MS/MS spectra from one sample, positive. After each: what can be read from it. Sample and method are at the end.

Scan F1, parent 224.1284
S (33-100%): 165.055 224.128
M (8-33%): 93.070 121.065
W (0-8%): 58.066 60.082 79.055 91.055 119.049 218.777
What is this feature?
The ion is C12H18NO3+. It comes off at 440 s.
Peaks:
- 58.066 = C3H8N+ loss of C9H10O3
- 60.082 = C3H10N+ loss of C9H8O3
- 79.055 = C6H7+ loss of C6H11NO3
- 93.070 = C7H9+ loss of C5H9NO3
- 121.065 = C8H9O+ loss of C4H9NO2
- 165.055 = C9H9O3+ loss of C3H9N
- 224.128 = C12H18NO3+ precursor
Candidates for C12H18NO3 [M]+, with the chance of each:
- tyrosine betaine, C[N+](C)(C)C(Cc1ccc(O)cc1)C(=O)O 10%
- C[N+](C)(C)CC(OC(=O)O)c1ccccc1 (in silico) 5%
- none of these 85%

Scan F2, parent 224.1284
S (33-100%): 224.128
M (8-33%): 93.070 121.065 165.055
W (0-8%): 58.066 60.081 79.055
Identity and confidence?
The ion is C12H18NO3+. It comes off at 446 s.
Peaks:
- 58.066 = C3H8N+ loss of C9H10O3
- 60.081 = C3H10N+ loss of C9H8O3
- 79.055 = C6H7+ loss of C6H11NO3
- 93.070 = C7H9+ loss of C5H9NO3
- 121.065 = C8H9O+ loss of C4H9NO2
- 165.055 = C9H9O3+ loss of C3H9N
- 224.128 = C12H18NO3+ precursor

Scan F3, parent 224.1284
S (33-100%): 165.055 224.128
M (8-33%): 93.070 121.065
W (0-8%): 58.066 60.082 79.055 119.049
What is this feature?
The ion is C12H18NO3+. It comes off at 452 s.
Peaks:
- 58.066 = C3H8N+ loss of C9H10O3
- 60.082 = C3H10N+ loss of C9H8O3
- 79.055 = C6H7+ loss of C6H11NO3
- 93.070 = C7H9+ loss of C5H9NO3
- 121.065 = C8H9O+ loss of C4H9NO2
- 165.055 = C9H9O3+ loss of C3H9N
- 224.128 = C12H18NO3+ precursor

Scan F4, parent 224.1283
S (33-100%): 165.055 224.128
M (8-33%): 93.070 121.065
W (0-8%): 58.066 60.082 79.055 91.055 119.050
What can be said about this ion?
The ion is C12H18NO3+. It comes off at 458 s.
Peaks:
- 58.066 = C3H8N+ loss of C9H10O3
- 60.082 = C3H10N+ loss of C9H8O3
- 79.055 = C6H7+ loss of C6H11NO3
- 93.070 = C7H9+ loss of C5H9NO3
- 121.065 = C8H9O+ loss of C4H9NO2
- 165.055 = C9H9O3+ loss of C3H9N
- 224.128 = C12H18NO3+ precursor

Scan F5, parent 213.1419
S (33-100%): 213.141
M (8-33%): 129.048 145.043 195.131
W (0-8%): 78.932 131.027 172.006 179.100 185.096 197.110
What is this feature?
Unassigned. It comes off at 461 s.

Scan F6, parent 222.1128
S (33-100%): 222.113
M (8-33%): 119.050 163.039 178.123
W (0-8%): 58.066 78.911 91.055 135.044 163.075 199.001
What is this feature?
The ion is C12H16NO3+. It comes off at 462 s.
Peaks:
- 58.066 = C3H8N+ loss of C9H8O3
- 91.055 = C7H7+ loss of C5H9NO3
- 119.050 = C8H7O+ loss of C4H9NO2
- 135.044 = C8H7O2+ loss of C4H9NO
- 163.039 = C9H7O3+ loss of C3H9N
- 163.075 = C10H11O2+ loss of C2H5NO
- 178.123 = C11H16NO+ loss of CO2
- 222.113 = C12H16NO3+ precursor
Candidates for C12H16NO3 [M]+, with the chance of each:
- C[N+](C)(C)CC(=O)c1ccc(C(=O)O)cc1 (in silico) 9%
- C[N+](C)(C)C(C(=O)O)C(=O)c1ccccc1 (in silico) 7%
- none of these 84%

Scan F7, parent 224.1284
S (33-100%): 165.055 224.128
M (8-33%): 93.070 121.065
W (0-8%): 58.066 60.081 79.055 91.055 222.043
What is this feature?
The ion is C12H18NO3+. It comes off at 464 s.
Peaks:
- 58.066 = C3H8N+ loss of C9H10O3
- 60.081 = C3H10N+ loss of C9H8O3
- 79.055 = C6H7+ loss of C6H11NO3
- 93.070 = C7H9+ loss of C5H9NO3
- 121.065 = C8H9O+ loss of C4H9NO2
- 165.055 = C9H9O3+ loss of C3H9N
- 224.128 = C12H18NO3+ precursor
Candidates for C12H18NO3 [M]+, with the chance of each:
- tyrosine betaine, C[N+](C)(C)C(Cc1ccc(O)cc1)C(=O)O 10%
- C[N+](C)(C)CC(OC(=O)O)c1ccccc1 (in silico) 5%
- none of these 85%

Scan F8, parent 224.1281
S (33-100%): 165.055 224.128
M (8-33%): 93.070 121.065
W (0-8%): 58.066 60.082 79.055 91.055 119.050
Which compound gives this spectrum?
The ion is C12H18NO3+. It comes off at 470 s.
Peaks:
- 58.066 = C3H8N+ loss of C9H10O3
- 60.082 = C3H10N+ loss of C9H8O3
- 79.055 = C6H7+ loss of C6H11NO3
- 93.070 = C7H9+ loss of C5H9NO3
- 121.065 = C8H9O+ loss of C4H9NO2
- 165.055 = C9H9O3+ loss of C3H9N
- 224.128 = C12H18NO3+ precursor
Candidates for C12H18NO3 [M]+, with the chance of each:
- tyrosine betaine, C[N+](C)(C)C(Cc1ccc(O)cc1)C(=O)O 10%
- C[N+](C)(C)CC(OC(=O)O)c1ccccc1 (in silico) 5%
- none of these 85%

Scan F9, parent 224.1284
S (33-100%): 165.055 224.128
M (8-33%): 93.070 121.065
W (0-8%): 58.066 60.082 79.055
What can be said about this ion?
The ion is C12H18NO3+. It comes off at 476 s.
Peaks:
- 58.066 = C3H8N+ loss of C9H10O3
- 60.082 = C3H10N+ loss of C9H8O3
- 79.055 = C6H7+ loss of C6H11NO3
- 93.070 = C7H9+ loss of C5H9NO3
- 121.065 = C8H9O+ loss of C4H9NO2
- 165.055 = C9H9O3+ loss of C3H9N
- 224.128 = C12H18NO3+ precursor

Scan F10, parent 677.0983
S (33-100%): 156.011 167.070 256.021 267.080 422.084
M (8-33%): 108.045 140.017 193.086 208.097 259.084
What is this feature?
No confident match or formula. It comes off at 481 s.

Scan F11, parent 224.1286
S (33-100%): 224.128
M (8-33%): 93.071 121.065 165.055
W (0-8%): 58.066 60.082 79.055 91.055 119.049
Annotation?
The ion is C12H18NO3+. It comes off at 482 s.
Peaks:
- 58.066 = C3H8N+ loss of C9H10O3
- 60.082 = C3H10N+ loss of C9H8O3
- 79.055 = C6H7+ loss of C6H11NO3
- 93.071 = C7H9+ loss of C5H9NO3
- 119.049 = C8H7O+ loss of C4H11NO2
- 121.065 = C8H9O+ loss of C4H9NO2
- 165.055 = C9H9O3+ loss of C3H9N
- 224.128 = C12H18NO3+ precursor
Candidates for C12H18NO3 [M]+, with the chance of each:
- tyrosine betaine, C[N+](C)(C)C(Cc1ccc(O)cc1)C(=O)O 10%
- C[N+](C)(C)CC(OC(=O)O)c1ccccc1 (in silico) 5%
- none of these 85%

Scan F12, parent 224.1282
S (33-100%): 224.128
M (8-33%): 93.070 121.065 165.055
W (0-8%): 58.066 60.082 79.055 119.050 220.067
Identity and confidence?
The ion is C12H18NO3+. It comes off at 494 s.
Peaks:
- 58.066 = C3H8N+ loss of C9H10O3
- 60.082 = C3H10N+ loss of C9H8O3
- 79.055 = C6H7+ loss of C6H11NO3
- 93.070 = C7H9+ loss of C5H9NO3
- 121.065 = C8H9O+ loss of C4H9NO2
- 165.055 = C9H9O3+ loss of C3H9N
- 224.128 = C12H18NO3+ precursor

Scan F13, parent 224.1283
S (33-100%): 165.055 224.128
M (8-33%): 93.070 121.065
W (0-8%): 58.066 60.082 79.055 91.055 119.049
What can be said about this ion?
The ion is C12H18NO3+. It comes off at 502 s.
Peaks:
- 58.066 = C3H8N+ loss of C9H10O3
- 60.082 = C3H10N+ loss of C9H8O3
- 79.055 = C6H7+ loss of C6H11NO3
- 93.070 = C7H9+ loss of C5H9NO3
- 119.049 = C8H7O+ loss of C4H11NO2
- 121.065 = C8H9O+ loss of C4H9NO2
- 165.055 = C9H9O3+ loss of C3H9N
- 224.128 = C12H18NO3+ precursor

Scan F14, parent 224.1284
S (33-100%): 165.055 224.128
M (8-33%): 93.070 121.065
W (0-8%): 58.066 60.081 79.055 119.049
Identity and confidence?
The ion is C12H18NO3+. It comes off at 509 s.
Peaks:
- 58.066 = C3H8N+ loss of C9H10O3
- 60.081 = C3H10N+ loss of C9H8O3
- 79.055 = C6H7+ loss of C6H11NO3
- 93.070 = C7H9+ loss of C5H9NO3
- 121.065 = C8H9O+ loss of C4H9NO2
- 165.055 = C9H9O3+ loss of C3H9N
- 224.128 = C12H18NO3+ precursor

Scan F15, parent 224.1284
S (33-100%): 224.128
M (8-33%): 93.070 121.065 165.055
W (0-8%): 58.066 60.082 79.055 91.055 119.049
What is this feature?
The ion is C12H18NO3+. It comes off at 515 s.
Peaks:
- 58.066 = C3H8N+ loss of C9H10O3
- 60.082 = C3H10N+ loss of C9H8O3
- 79.055 = C6H7+ loss of C6H11NO3
- 93.070 = C7H9+ loss of C5H9NO3
- 121.065 = C8H9O+ loss of C4H9NO2
- 165.055 = C9H9O3+ loss of C3H9N
- 224.128 = C12H18NO3+ precursor
Candidates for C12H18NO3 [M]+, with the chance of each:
- tyrosine betaine, C[N+](C)(C)C(Cc1ccc(O)cc1)C(=O)O 10%
- C[N+](C)(C)CC(OC(=O)O)c1ccccc1 (in silico) 5%
- none of these 85%

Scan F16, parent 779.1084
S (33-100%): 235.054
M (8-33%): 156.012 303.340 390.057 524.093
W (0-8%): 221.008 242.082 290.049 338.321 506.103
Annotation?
No confident match or formula. It comes off at 516 s.

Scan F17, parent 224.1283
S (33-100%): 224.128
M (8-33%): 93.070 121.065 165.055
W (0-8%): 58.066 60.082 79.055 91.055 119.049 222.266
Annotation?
The ion is C12H18NO3+. It comes off at 520 s.
Peaks:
- 58.066 = C3H8N+ loss of C9H10O3
- 60.082 = C3H10N+ loss of C9H8O3
- 79.055 = C6H7+ loss of C6H11NO3
- 93.070 = C7H9+ loss of C5H9NO3
- 121.065 = C8H9O+ loss of C4H9NO2
- 165.055 = C9H9O3+ loss of C3H9N
- 224.128 = C12H18NO3+ precursor
Candidates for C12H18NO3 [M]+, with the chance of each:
- tyrosine betaine, C[N+](C)(C)C(Cc1ccc(O)cc1)C(=O)O 10%
- C[N+](C)(C)CC(OC(=O)O)c1ccccc1 (in silico) 5%
- none of these 85%

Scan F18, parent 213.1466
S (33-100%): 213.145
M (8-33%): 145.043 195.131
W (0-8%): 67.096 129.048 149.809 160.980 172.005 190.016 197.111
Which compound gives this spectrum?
Unknown. It comes off at 521 s.

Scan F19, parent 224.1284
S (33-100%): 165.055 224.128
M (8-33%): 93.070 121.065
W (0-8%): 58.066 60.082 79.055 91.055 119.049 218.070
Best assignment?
The ion is C12H18NO3+. It comes off at 526 s.
Peaks:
- 58.066 = C3H8N+ loss of C9H10O3
- 60.082 = C3H10N+ loss of C9H8O3
- 79.055 = C6H7+ loss of C6H11NO3
- 93.070 = C7H9+ loss of C5H9NO3
- 119.049 = C8H7O+ loss of C4H11NO2
- 121.065 = C8H9O+ loss of C4H9NO2
- 165.055 = C9H9O3+ loss of C3H9N
- 224.128 = C12H18NO3+ precursor
Candidates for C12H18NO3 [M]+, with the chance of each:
- tyrosine betaine, C[N+](C)(C)C(Cc1ccc(O)cc1)C(=O)O 10%
- C[N+](C)(C)CC(OC(=O)O)c1ccccc1 (in silico) 5%
- none of these 85%

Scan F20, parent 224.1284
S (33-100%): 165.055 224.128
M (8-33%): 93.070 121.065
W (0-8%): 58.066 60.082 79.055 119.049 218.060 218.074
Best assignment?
The ion is C12H18NO3+. It comes off at 532 s.
Peaks:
- 58.066 = C3H8N+ loss of C9H10O3
- 60.082 = C3H10N+ loss of C9H8O3
- 79.055 = C6H7+ loss of C6H11NO3
- 93.070 = C7H9+ loss of C5H9NO3
- 121.065 = C8H9O+ loss of C4H9NO2
- 165.055 = C9H9O3+ loss of C3H9N
- 224.128 = C12H18NO3+ precursor

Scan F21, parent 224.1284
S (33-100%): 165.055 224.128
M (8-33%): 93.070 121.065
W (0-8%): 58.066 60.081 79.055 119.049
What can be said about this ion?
The ion is C12H18NO3+. It comes off at 538 s.
Peaks:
- 58.066 = C3H8N+ loss of C9H10O3
- 60.081 = C3H10N+ loss of C9H8O3
- 79.055 = C6H7+ loss of C6H11NO3
- 93.070 = C7H9+ loss of C5H9NO3
- 121.065 = C8H9O+ loss of C4H9NO2
- 165.055 = C9H9O3+ loss of C3H9N
- 224.128 = C12H18NO3+ precursor

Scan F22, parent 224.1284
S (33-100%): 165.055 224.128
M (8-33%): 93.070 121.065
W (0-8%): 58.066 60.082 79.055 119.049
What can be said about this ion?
The ion is C12H18NO3+. It comes off at 544 s.
Peaks:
- 58.066 = C3H8N+ loss of C9H10O3
- 60.082 = C3H10N+ loss of C9H8O3
- 79.055 = C6H7+ loss of C6H11NO3
- 93.070 = C7H9+ loss of C5H9NO3
- 121.065 = C8H9O+ loss of C4H9NO2
- 165.055 = C9H9O3+ loss of C3H9N
- 224.128 = C12H18NO3+ precursor

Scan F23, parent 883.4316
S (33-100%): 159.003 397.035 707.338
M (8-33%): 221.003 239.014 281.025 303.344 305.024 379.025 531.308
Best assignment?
No confident match or formula. It comes off at 545 s.

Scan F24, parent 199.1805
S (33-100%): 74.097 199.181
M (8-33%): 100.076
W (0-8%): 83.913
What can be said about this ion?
Likely formula C11H22N2O ([M+H]+, ion C11H23N2O+). Likely class: Organic carbonic acids and derivatives. It comes off at 549 s.
Peaks:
- 74.097 = C4H12N+ loss of C7H11NO
- 100.076 = C5H10NO+ loss of C6H13N
- 199.181 = C11H23N2O+ precursor
Candidates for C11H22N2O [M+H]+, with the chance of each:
- 3-cyclohexyl-1,1-diethylurea, CCN(CC)C(=O)NC1CCCCC1 42%
- none of these 58%

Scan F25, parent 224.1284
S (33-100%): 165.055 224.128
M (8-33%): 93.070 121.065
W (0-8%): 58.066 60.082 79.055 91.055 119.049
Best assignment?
The ion is C12H18NO3+. It comes off at 551 s.
Peaks:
- 58.066 = C3H8N+ loss of C9H10O3
- 60.082 = C3H10N+ loss of C9H8O3
- 79.055 = C6H7+ loss of C6H11NO3
- 93.070 = C7H9+ loss of C5H9NO3
- 121.065 = C8H9O+ loss of C4H9NO2
- 165.055 = C9H9O3+ loss of C3H9N
- 224.128 = C12H18NO3+ precursor
Candidates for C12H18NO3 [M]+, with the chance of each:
- tyrosine betaine, C[N+](C)(C)C(Cc1ccc(O)cc1)C(=O)O 10%
- C[N+](C)(C)CC(OC(=O)O)c1ccccc1 (in silico) 5%
- none of these 85%

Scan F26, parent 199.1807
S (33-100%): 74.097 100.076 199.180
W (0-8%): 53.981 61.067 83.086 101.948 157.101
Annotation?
Likely formula C11H22N2O ([M+H]+, ion C11H23N2O+). It comes off at 558 s.
Peaks:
- 74.097 = C4H12N+ loss of C7H11NO
- 83.086 = C6H11+ loss of C5H12N2O
- 100.076 = C5H10NO+ loss of C6H13N
- 199.180 = C11H23N2O+ precursor
Candidates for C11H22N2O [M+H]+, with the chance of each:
- 3-cyclohexyl-1,1-diethylurea, CCN(CC)C(=O)NC1CCCCC1 20%
- none of these 80%

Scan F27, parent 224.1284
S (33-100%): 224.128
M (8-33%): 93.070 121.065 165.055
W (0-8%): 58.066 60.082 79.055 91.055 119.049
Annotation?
The ion is C12H18NO3+. It comes off at 558 s.
Peaks:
- 58.066 = C3H8N+ loss of C9H10O3
- 60.082 = C3H10N+ loss of C9H8O3
- 79.055 = C6H7+ loss of C6H11NO3
- 93.070 = C7H9+ loss of C5H9NO3
- 121.065 = C8H9O+ loss of C4H9NO2
- 165.055 = C9H9O3+ loss of C3H9N
- 224.128 = C12H18NO3+ precursor

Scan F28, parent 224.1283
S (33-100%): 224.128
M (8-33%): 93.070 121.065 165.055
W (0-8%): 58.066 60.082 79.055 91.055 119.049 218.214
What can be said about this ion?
The ion is C12H18NO3+. It comes off at 564 s.
Peaks:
- 58.066 = C3H8N+ loss of C9H10O3
- 60.082 = C3H10N+ loss of C9H8O3
- 79.055 = C6H7+ loss of C6H11NO3
- 93.070 = C7H9+ loss of C5H9NO3
- 121.065 = C8H9O+ loss of C4H9NO2
- 165.055 = C9H9O3+ loss of C3H9N
- 224.128 = C12H18NO3+ precursor
Candidates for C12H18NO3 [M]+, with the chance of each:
- tyrosine betaine, C[N+](C)(C)C(Cc1ccc(O)cc1)C(=O)O 10%
- C[N+](C)(C)CC(OC(=O)O)c1ccccc1 (in silico) 5%
- none of these 85%

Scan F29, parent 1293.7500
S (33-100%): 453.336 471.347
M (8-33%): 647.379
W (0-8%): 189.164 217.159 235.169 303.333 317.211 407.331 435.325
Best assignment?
No annotation. It comes off at 571 s.

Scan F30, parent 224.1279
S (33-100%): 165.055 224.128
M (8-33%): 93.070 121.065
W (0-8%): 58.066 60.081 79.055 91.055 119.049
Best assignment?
The ion is C12H18NO3+. It comes off at 572 s.
Peaks:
- 58.066 = C3H8N+ loss of C9H10O3
- 60.081 = C3H10N+ loss of C9H8O3
- 79.055 = C6H7+ loss of C6H11NO3
- 93.070 = C7H9+ loss of C5H9NO3
- 121.065 = C8H9O+ loss of C4H9NO2
- 165.055 = C9H9O3+ loss of C3H9N
- 224.128 = C12H18NO3+ precursor
Candidates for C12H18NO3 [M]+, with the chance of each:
- tyrosine betaine, C[N+](C)(C)C(Cc1ccc(O)cc1)C(=O)O 10%
- C[N+](C)(C)CC(OC(=O)O)c1ccccc1 (in silico) 5%
- none of these 85%

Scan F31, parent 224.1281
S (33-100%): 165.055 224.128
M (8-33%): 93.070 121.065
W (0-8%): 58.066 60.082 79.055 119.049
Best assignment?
The ion is C12H18NO3+. It comes off at 578 s.
Peaks:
- 58.066 = C3H8N+ loss of C9H10O3
- 60.082 = C3H10N+ loss of C9H8O3
- 79.055 = C6H7+ loss of C6H11NO3
- 93.070 = C7H9+ loss of C5H9NO3
- 121.065 = C8H9O+ loss of C4H9NO2
- 165.055 = C9H9O3+ loss of C3H9N
- 224.128 = C12H18NO3+ precursor

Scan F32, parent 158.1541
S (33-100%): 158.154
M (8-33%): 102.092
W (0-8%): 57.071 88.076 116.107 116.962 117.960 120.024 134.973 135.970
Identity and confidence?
Likely formula C9H19NO ([M+H]+, ion C9H20NO+). It comes off at 583 s.
Peaks:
- 57.071 = C4H9+ loss of C5H11NO
- 88.076 = C4H10NO+ loss of C5H10
- 102.092 = C5H12NO+ loss of C4H8
- 116.107 = C6H14NO+ loss of C3H6
- 158.154 = C9H20NO+ precursor
Candidates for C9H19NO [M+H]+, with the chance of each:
- N,N-dibutylformamide, CCCCN(C=O)CCCC 14%
- N-(2-methylpropyl)pentanamide, CCCCC(=O)NCC(C)C 5%
- none of these 81%

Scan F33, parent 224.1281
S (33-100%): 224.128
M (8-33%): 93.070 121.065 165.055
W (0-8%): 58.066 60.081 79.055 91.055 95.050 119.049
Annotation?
The ion is C12H18NO3+. It comes off at 585 s.
Peaks:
- 58.066 = C3H8N+ loss of C9H10O3
- 60.081 = C3H10N+ loss of C9H8O3
- 79.055 = C6H7+ loss of C6H11NO3
- 93.070 = C7H9+ loss of C5H9NO3
- 119.049 = C8H7O+ loss of C4H11NO2
- 121.065 = C8H9O+ loss of C4H9NO2
- 165.055 = C9H9O3+ loss of C3H9N
- 224.128 = C12H18NO3+ precursor
Candidates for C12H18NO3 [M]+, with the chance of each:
- tyrosine betaine, C[N+](C)(C)C(Cc1ccc(O)cc1)C(=O)O 10%
- C[N+](C)(C)CC(OC(=O)O)c1ccccc1 (in silico) 5%
- none of these 85%

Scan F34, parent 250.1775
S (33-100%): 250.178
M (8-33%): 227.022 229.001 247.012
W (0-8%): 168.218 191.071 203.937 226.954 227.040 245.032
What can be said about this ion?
Not annotated. It comes off at 590 s.

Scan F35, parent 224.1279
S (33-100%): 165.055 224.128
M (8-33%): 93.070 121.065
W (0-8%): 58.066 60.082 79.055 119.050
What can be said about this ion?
The ion is C12H18NO3+. It comes off at 591 s.
Peaks:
- 58.066 = C3H8N+ loss of C9H10O3
- 60.082 = C3H10N+ loss of C9H8O3
- 79.055 = C6H7+ loss of C6H11NO3
- 93.070 = C7H9+ loss of C5H9NO3
- 121.065 = C8H9O+ loss of C4H9NO2
- 165.055 = C9H9O3+ loss of C3H9N
- 224.128 = C12H18NO3+ precursor

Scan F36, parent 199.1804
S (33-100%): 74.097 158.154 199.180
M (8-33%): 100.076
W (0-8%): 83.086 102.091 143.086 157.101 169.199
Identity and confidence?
The ion is C11H23N2O+. Likely class: Organic carbonic acids and derivatives. It comes off at 591 s.
Peaks:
- 74.097 = C4H12N+ loss of C7H11NO
- 100.076 = C5H10NO+ loss of C6H13N
- 158.154 = C9H20NO+ loss of C2H3N
- 199.180 = C11H23N2O+ precursor

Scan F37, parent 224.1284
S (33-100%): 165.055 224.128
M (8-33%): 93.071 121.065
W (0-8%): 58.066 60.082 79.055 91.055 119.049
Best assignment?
The ion is C12H18NO3+. It comes off at 597 s.
Peaks:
- 58.066 = C3H8N+ loss of C9H10O3
- 60.082 = C3H10N+ loss of C9H8O3
- 79.055 = C6H7+ loss of C6H11NO3
- 93.071 = C7H9+ loss of C5H9NO3
- 121.065 = C8H9O+ loss of C4H9NO2
- 165.055 = C9H9O3+ loss of C3H9N
- 224.128 = C12H18NO3+ precursor

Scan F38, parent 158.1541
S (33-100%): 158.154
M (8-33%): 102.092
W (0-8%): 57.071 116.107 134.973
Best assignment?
Likely formula C9H19NO ([M+H]+, ion C9H20NO+). It comes off at 603 s.
Peaks:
- 57.071 = C4H9+ loss of C5H11NO
- 102.092 = C5H12NO+ loss of C4H8
- 158.154 = C9H20NO+ precursor

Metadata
Instrument: Orbitrap QExactive HF
Preparation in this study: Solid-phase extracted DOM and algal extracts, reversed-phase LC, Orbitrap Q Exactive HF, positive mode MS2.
Study design: Interlaboratory comparison of LC-MS/MS analysis of marine dissolved organic matter and algal extracts. Samples include algal extract, a marine DOM mixture, and their mixtures at different ratios, with blanks and QC.
Run type: pooled QC
Dataset: DOM Interlab-LCMS 2021 - lab15
Keywords: DOM, Interlab Study
